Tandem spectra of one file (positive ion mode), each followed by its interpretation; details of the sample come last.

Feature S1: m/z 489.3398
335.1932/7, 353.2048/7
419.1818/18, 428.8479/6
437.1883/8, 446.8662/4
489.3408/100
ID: Not annotated. Observed at 6.5 min.

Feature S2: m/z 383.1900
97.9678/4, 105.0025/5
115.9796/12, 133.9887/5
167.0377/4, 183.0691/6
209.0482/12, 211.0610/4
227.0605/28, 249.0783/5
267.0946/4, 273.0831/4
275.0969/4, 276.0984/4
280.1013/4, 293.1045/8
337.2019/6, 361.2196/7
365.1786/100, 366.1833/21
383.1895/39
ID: No confident match or formula. Observed at 6.7 min.

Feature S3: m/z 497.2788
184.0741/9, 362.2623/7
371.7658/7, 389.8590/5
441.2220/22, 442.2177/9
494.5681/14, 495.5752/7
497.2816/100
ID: No annotation. Observed at 7.8 min.

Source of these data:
Organism: Mus musculus
MS platform: impact
Preparation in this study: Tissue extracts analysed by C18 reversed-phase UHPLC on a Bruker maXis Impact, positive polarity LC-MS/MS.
This injection: treatment: GBS colonization; method: C18 RP-UHPLC positive maXis Impact; material: uterus
